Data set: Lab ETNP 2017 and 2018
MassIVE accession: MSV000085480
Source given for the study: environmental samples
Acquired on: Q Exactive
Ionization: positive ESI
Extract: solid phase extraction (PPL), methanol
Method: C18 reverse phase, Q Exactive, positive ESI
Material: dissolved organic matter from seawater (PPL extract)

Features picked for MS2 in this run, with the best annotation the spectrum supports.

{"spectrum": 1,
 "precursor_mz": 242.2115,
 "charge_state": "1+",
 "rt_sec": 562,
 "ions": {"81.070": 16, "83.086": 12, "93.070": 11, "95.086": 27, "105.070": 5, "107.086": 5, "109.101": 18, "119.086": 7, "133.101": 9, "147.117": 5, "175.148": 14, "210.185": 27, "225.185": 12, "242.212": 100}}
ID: The ion is C14H28NO2+.
Annotated peaks: 81.070 C6H9+ (loss of C8H19NO2); 83.086 C6H11+ (loss of C8H17NO2); 93.070 C7H9+ (loss of C7H19NO2); 95.086 C7H11+ (loss of C7H17NO2); 105.070 C8H9+ (loss of C6H19NO2); 107.086 C8H11+ (loss of C6H17NO2); 109.101 C8H13+ (loss of C6H15NO2); 119.086 C9H11+ (loss of C5H17NO2); 133.101 C10H13+ (loss of C4H15NO2); 147.117 C11H15+ (loss of C3H13NO2); 175.148 C13H19+ (loss of CH9NO2); 210.185 C13H24NO+ (loss of CH4O); 225.185 C14H25O2+ (loss of NH3); 242.212 C14H28NO2+ (precursor)

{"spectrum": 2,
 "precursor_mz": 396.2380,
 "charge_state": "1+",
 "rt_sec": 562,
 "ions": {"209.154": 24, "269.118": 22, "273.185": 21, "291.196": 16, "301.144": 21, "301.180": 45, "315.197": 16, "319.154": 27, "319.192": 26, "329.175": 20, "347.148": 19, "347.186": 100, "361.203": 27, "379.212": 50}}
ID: Likely formula C21H30O6 ([M+NH4]+, ion C21H34NO6+).
Annotated peaks: 209.154 C13H21O2+ (loss of C8H13NO4); 273.185 C18H25O2+ (loss of C3H9NO4); 291.196 C18H27O3+ (loss of C3H7NO3); 301.144 C18H21O4+ (loss of C3H13NO2); 301.180 C19H25O3+ (loss of C2H9NO3); 315.197 C20H27O3+ (loss of CH7NO3); 319.154 C18H23O5+ (loss of C3H11NO); 329.175 C20H25O4+ (loss of CH9NO2); 347.186 C20H27O5+ (loss of CH7NO); 379.212 C21H31O6+ (loss of NH3)

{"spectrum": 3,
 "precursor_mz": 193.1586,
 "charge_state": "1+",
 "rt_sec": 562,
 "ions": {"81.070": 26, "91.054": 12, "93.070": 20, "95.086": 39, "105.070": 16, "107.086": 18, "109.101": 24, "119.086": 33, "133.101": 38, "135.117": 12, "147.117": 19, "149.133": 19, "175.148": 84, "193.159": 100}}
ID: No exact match. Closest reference: FA 14:1 ([M+H-H2O]+ 209.1900), shifted by -16.0313 (-CH4). That gives C13H21O+. The formula is firmer than the structure.
Annotated peaks: 81.070 C6H9+ (loss of C7H12O); 91.054 C7H7+ (loss of C6H14O); 93.070 C7H9+ (loss of C6H12O); 95.086 C7H11+ (loss of C6H10O); 105.070 C8H9+ (loss of C5H12O); 107.086 C8H11+ (loss of C5H10O); 109.101 C8H13+ (loss of C5H8O); 119.086 C9H11+ (loss of C4H10O); 133.101 C10H13+ (loss of C3H8O); 135.117 C10H15+ (loss of C3H6O); 147.117 C11H15+ (loss of C2H6O); 149.133 C11H17+ (loss of C2H4O); 175.148 C13H19+ (loss of H2O); 193.159 C13H21O+ (precursor)

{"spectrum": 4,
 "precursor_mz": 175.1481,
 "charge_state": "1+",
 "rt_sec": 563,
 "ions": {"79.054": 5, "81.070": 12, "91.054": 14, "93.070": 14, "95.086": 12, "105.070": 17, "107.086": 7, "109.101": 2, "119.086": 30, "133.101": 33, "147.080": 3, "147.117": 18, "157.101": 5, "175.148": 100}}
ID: The ion is C13H19+.
Annotated peaks: 79.054 C6H7+ (loss of C7H12); 81.070 C6H9+ (loss of C7H10); 91.054 C7H7+ (loss of C6H12); 93.070 C7H9+ (loss of C6H10); 95.086 C7H11+ (loss of C6H8); 105.070 C8H9+ (loss of C5H10); 107.086 C8H11+ (loss of C5H8); 109.101 C8H13+ (loss of C5H6); 119.086 C9H11+ (loss of C4H8); 133.101 C10H13+ (loss of C3H6); 147.117 C11H15+ (loss of C2H4); 175.148 C13H19+ (precursor)
Possible structures for C13H20O [M+H-H2O]+ (probability): 12% 2,5,5-trimethyl-1,3,6,7-tetrahydronaphthalen-2-ol, CC1(O)CC=C2C(=CCCC2(C)C)C1; 3% CC1=CC2=CC(O)CC(C)(C)C2CC1 (in silico); 85% not listed

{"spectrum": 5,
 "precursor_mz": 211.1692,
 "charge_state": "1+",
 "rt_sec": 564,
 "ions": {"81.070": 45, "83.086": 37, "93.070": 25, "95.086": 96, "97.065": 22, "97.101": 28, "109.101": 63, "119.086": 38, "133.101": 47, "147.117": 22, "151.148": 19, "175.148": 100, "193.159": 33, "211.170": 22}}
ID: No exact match. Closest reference: 3-hydroxylauric acid, CCCCCCCCCC(O)CC(=O)O ([M+H-H2O]+ 199.1693), shifted by +12.0000 (+C). Ion formula C13H23O2+. The link is tentative.
Annotated peaks: 81.070 C6H9+ (loss of C7H14O2); 83.086 C6H11+ (loss of C7H12O2); 93.070 C7H9+ (loss of C6H14O2); 95.086 C7H11+ (loss of C6H12O2); 97.065 C6H9O+ (loss of C7H14O); 97.101 C7H13+ (loss of C6H10O2); 109.101 C8H13+ (loss of C5H10O2); 133.101 C10H13+ (loss of C3H10O2); 147.117 C11H15+ (loss of C2H8O2); 151.148 C11H19+ (loss of C2H4O2); 175.148 C13H19+ (loss of 2 H2O); 193.159 C13H21O+ (loss of H2O); 211.170 C13H23O2+ (precursor)

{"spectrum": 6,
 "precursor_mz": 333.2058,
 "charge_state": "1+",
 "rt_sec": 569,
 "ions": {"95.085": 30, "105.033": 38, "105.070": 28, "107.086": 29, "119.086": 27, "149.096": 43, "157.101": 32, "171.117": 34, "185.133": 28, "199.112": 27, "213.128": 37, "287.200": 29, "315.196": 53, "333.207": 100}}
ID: The ion is C20H29O4+.
Annotated peaks: 95.085 C7H11+; 105.033 C7H5O+; 105.070 C8H9+; 107.086 C8H11+; 119.086 C9H11+; 149.096 C10H13O+ (loss of C10H16O3); 157.101 C12H13+ (loss of C8H16O4); 171.117 C13H15+ (loss of C7H14O4); 185.133 C14H17+ (loss of C6H12O4); 199.112 C14H15O+ (loss of C6H14O3); 213.128 C15H17O+ (loss of C5H12O3); 287.200 C19H27O2+ (loss of CH2O2); 315.196 C20H27O3+ (loss of H2O); 333.207 C20H29O4+ (precursor)

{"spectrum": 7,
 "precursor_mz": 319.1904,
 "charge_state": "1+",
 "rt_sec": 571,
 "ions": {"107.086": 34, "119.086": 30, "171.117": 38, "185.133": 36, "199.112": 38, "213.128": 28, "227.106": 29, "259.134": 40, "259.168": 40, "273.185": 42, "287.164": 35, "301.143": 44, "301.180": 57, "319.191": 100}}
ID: The ion is C19H27O4+.
Annotated peaks: 107.086 C8H11+; 119.086 C9H11+; 171.117 C13H15+ (loss of C6H12O4); 185.133 C14H17+ (loss of C5H10O4); 199.112 C14H15O+ (loss of C5H12O3); 213.128 C15H17O+ (loss of C4H10O3); 259.134 C16H19O3+ (loss of C3H8O); 259.168 C17H23O2+ (loss of C2H4O2); 273.185 C18H25O2+ (loss of CH2O2); 287.164 C18H23O3+ (loss of CH4O); 301.180 C19H25O3+ (loss of H2O); 319.191 C19H27O4+ (precursor)

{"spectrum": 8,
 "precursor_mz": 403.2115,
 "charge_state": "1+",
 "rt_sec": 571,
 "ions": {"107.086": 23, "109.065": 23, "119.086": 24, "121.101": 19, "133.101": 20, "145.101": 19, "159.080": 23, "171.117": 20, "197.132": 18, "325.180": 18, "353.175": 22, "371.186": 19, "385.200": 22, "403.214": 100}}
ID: The ion is C23H31O6+.
Annotated peaks: 107.086 C8H11+; 109.065 C7H9O+; 119.086 C9H11+; 121.101 C9H13+; 133.101 C10H13+; 145.101 C11H13+; 159.080 C11H11O+; 171.117 C13H15+; 197.132 C15H17+; 325.180 C21H25O3+ (loss of C2H6O3); 353.175 C22H25O4+ (loss of CH6O2); 371.186 C22H27O5+ (loss of CH4O); 385.200 C23H29O5+ (loss of H2O); 403.214 C23H31O6+ (precursor)

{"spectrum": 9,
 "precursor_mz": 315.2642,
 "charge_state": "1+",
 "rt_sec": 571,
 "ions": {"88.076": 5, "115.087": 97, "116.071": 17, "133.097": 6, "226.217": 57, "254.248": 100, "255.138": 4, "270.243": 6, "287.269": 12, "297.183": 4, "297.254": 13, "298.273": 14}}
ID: Likely formula C17H34N2O3 ([M+H]+, ion C17H35N2O3+).
Annotated peaks: 88.076 C4H10NO+; 115.087 C5H11N2O+; 116.071 C5H10NO2+ (loss of C12H25NO); 133.097 C5H13N2O2+ (loss of C12H22O); 226.217 C14H28NO+ (loss of C3H7NO2); 254.248 C16H32NO+ (loss of CH3NO2); 270.243 C16H32NO2+ (loss of CH3NO); 287.269 C16H35N2O2+ (loss of CO); 297.254 C17H33N2O2+ (loss of H2O)

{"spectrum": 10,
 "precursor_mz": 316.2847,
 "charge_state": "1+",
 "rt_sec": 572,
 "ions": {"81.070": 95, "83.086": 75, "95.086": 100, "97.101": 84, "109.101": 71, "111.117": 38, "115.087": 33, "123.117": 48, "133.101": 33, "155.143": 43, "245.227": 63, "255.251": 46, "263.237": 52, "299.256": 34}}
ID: The ion is C18H38NO3+.
Annotated peaks: 81.070 C6H9+; 83.086 C6H11+; 95.086 C7H11+; 97.101 C7H13+; 109.101 C8H13+; 111.117 C8H15+; 123.117 C9H15+ (loss of C9H23NO3); 133.101 C10H13+ (loss of C8H25NO3); 155.143 C10H19O+ (loss of C8H19NO2); 245.227 C18H29+ (loss of H9NO3); 263.237 C18H31O+ (loss of 2 H2O + NH3)

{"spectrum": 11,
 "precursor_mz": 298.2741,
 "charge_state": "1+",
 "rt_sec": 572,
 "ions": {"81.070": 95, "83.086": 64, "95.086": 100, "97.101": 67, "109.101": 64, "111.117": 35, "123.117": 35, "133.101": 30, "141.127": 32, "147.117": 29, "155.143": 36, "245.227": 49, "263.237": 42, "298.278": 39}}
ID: The ion is C18H36NO2+.
Annotated peaks: 81.070 C6H9+; 83.086 C6H11+; 95.086 C7H11+; 97.101 C7H13+; 109.101 C8H13+ (loss of C10H23NO2); 111.117 C8H15+ (loss of C10H21NO2); 123.117 C9H15+ (loss of C9H21NO2); 133.101 C10H13+ (loss of C8H23NO2); 141.127 C9H17O+ (loss of C9H19NO); 147.117 C11H15+ (loss of C7H21NO2); 155.143 C10H19O+ (loss of C8H17NO); 245.227 C18H29+ (loss of 2 H2O + NH3); 263.237 C18H31O+ (loss of H2O + NH3)

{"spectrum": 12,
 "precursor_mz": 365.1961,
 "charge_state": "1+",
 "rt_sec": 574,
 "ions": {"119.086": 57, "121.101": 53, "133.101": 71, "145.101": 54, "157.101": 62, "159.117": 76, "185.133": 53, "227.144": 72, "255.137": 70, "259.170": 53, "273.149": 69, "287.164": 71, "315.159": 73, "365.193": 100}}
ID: Likely formula C20H28O6 ([M+H]+, ion C20H29O6+).
Annotated peaks: 119.086 C9H11+; 121.101 C9H13+; 133.101 C10H13+; 145.101 C11H13+; 157.101 C12H13+; 159.117 C12H15+; 185.133 C14H17+ (loss of C6H12O6); 227.144 C16H19O+ (loss of C4H10O5); 255.137 C17H19O2+ (loss of C3H10O4); 259.170 C17H23O2+ (loss of C3H6O4); 273.149 C17H21O3+ (loss of C3H8O3); 287.164 C18H23O3+ (loss of C2H6O3); 315.159 C19H23O4+ (loss of CH6O2); 365.193 C20H29O6+ (precursor)

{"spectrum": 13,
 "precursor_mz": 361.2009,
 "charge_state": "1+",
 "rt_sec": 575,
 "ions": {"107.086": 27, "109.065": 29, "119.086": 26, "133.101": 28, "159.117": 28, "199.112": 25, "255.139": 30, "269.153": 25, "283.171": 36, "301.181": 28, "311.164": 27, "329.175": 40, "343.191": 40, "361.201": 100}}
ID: The ion is C21H29O5+.
Annotated peaks: 107.086 C8H11+; 109.065 C7H9O+; 119.086 C9H11+; 133.101 C10H13+; 159.117 C12H15+; 199.112 C14H15O+ (loss of C7H14O4); 255.139 C17H19O2+ (loss of C4H10O3); 269.153 C18H21O2+ (loss of C3H8O3); 311.164 C20H23O3+ (loss of CH6O2); 329.175 C20H25O4+ (loss of CH4O); 343.191 C21H27O4+ (loss of H2O); 361.201 C21H29O5+ (precursor)

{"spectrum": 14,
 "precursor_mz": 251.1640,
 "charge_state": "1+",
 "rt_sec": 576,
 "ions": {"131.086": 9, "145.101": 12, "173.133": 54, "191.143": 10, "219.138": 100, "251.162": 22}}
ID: Likely formula C15H22O3 ([M+H]+, ion C15H23O3+).
Annotated peaks: 131.086 C10H11+ (loss of C5H12O3); 145.101 C11H13+ (loss of C4H10O3); 173.133 C13H17+ (loss of C2H6O3); 191.143 C13H19O+ (loss of C2H4O2); 219.138 C14H19O2+ (loss of CH4O); 251.162 C15H23O3+ (precursor)
Possible structures for C15H22O3 [M+H]+ (probability): 6% C=C1C2CCC(C)(C)C1CCC(=O)C2C(=O)OC; 4% 3-(2-adamantyl)-2-(methoxymethyl)prop-2-enoic acid, COCC(=CC1C2CC3CC(C2)CC1C3)C(=O)O; 90% not listed

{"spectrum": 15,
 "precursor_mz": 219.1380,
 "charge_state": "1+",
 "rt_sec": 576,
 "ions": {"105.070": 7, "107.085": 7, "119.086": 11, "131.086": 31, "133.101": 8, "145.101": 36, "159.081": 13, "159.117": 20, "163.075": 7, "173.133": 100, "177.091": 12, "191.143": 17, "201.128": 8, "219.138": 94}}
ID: The ion is C14H19O2+.
Annotated peaks: 105.070 C8H9+ (loss of C6H10O2); 107.085 C8H11+ (loss of C6H8O2); 119.086 C9H11+ (loss of C5H8O2); 131.086 C10H11+ (loss of C4H8O2); 133.101 C10H13+ (loss of C4H6O2); 145.101 C11H13+ (loss of C3H6O2); 159.081 C11H11O+ (loss of C3H8O); 159.117 C12H15+ (loss of C2H4O2); 163.075 C10H11O2+ (loss of C4H8); 173.133 C13H17+ (loss of CH2O2); 177.091 C11H13O2+ (loss of C3H6); 191.143 C13H19O+ (loss of CO); 201.128 C14H17O+ (loss of H2O); 219.138 C14H19O2+ (precursor)

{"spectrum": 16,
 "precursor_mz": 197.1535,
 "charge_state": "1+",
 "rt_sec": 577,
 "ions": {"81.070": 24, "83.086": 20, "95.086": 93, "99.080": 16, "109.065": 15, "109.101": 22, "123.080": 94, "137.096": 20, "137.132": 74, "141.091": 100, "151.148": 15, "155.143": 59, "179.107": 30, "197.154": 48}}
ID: The ion is C12H21O2+.
Annotated peaks: 81.070 C6H9+ (loss of C6H12O2); 83.086 C6H11+ (loss of C6H10O2); 95.086 C7H11+ (loss of C5H10O2); 99.080 C6H11O+ (loss of C6H10O); 109.065 C7H9O+ (loss of C5H12O); 109.101 C8H13+ (loss of C4H8O2); 123.080 C8H11O+ (loss of C4H10O); 137.096 C9H13O+ (loss of C3H8O); 137.132 C10H17+ (loss of C2H4O2); 141.091 C8H13O2+ (loss of C4H8); 151.148 C11H19+ (loss of CH2O2); 155.143 C10H19O+ (loss of C2H2O); 197.154 C12H21O2+ (precursor)

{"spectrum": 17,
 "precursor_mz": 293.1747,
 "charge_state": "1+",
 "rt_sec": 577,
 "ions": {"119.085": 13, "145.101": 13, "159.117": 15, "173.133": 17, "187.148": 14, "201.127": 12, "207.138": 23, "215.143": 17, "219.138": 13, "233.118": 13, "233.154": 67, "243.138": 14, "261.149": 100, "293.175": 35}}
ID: The ion is C17H25O4+.
Annotated peaks: 119.085 C9H11+ (loss of C8H14O4); 145.101 C11H13+ (loss of C6H12O4); 159.117 C12H15+ (loss of C5H10O4); 173.133 C13H17+ (loss of C4H8O4); 187.148 C14H19+ (loss of C3H6O4); 201.127 C14H17O+ (loss of C3H8O3); 207.138 C13H19O2+ (loss of C4H6O2); 215.143 C15H19O+ (loss of C2H6O3); 219.138 C14H19O2+ (loss of C3H6O2); 233.154 C15H21O2+ (loss of C2H4O2); 243.138 C16H19O2+ (loss of CH6O2); 261.149 C16H21O3+ (loss of CH4O); 293.175 C17H25O4+ (precursor)

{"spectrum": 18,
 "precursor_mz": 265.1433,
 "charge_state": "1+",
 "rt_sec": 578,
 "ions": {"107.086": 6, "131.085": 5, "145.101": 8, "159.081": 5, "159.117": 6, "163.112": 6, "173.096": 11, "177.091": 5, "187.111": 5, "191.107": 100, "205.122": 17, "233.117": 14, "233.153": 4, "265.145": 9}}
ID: The ion is C15H21O4+.
Annotated peaks: 107.086 C8H11+ (loss of C7H10O4); 131.085 C10H11+ (loss of C5H10O4); 145.101 C11H13+ (loss of C4H8O4); 159.081 C11H11O+ (loss of C4H10O3); 159.117 C12H15+ (loss of C3H6O4); 163.112 C11H15O+ (loss of C4H6O3); 173.096 C12H13O+ (loss of C3H8O3); 177.091 C11H13O2+ (loss of C4H8O2); 187.111 C13H15O+ (loss of C2H6O3); 191.107 C12H15O2+ (loss of C3H6O2); 205.122 C13H17O2+ (loss of C2H4O2); 233.117 C14H17O3+ (loss of CH4O); 265.145 C15H21O4+ (precursor)

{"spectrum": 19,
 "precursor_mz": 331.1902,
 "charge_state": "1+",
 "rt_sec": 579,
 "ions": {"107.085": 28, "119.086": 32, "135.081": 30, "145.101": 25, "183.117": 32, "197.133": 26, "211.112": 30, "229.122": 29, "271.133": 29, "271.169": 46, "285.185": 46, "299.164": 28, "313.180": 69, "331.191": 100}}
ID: The ion is C20H27O4+.
Annotated peaks: 107.085 C8H11+; 119.086 C9H11+; 135.081 C9H11O+ (loss of C11H16O3); 145.101 C11H13+ (loss of C9H14O4); 183.117 C14H15+ (loss of C6H12O4); 197.133 C15H17+ (loss of C5H10O4); 211.112 C15H15O+ (loss of C5H12O3); 229.122 C15H17O2+ (loss of C5H10O2); 271.133 C17H19O3+ (loss of C3H8O); 271.169 C18H23O2+ (loss of C2H4O2); 285.185 C19H25O2+ (loss of CH2O2); 299.164 C19H23O3+ (loss of CH4O); 313.180 C20H25O3+ (loss of H2O); 331.191 C20H27O4+ (precursor)

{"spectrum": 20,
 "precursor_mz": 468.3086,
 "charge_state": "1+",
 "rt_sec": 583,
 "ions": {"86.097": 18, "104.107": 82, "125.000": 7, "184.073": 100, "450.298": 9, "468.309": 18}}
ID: Level 3: LPC 14:0 | C22H46NO7P | [M+H]+. Branching and the place of the chain on the backbone are not determined.
Annotated peaks: 86.097 C5H12N+; 104.107 C5H14NO+; 125.000 C2H6O4P+; 184.073 C5H15NO4P+; 450.298 C22H45NO6P+ (loss of H2O); 468.309 C22H47NO7P+ (precursor)
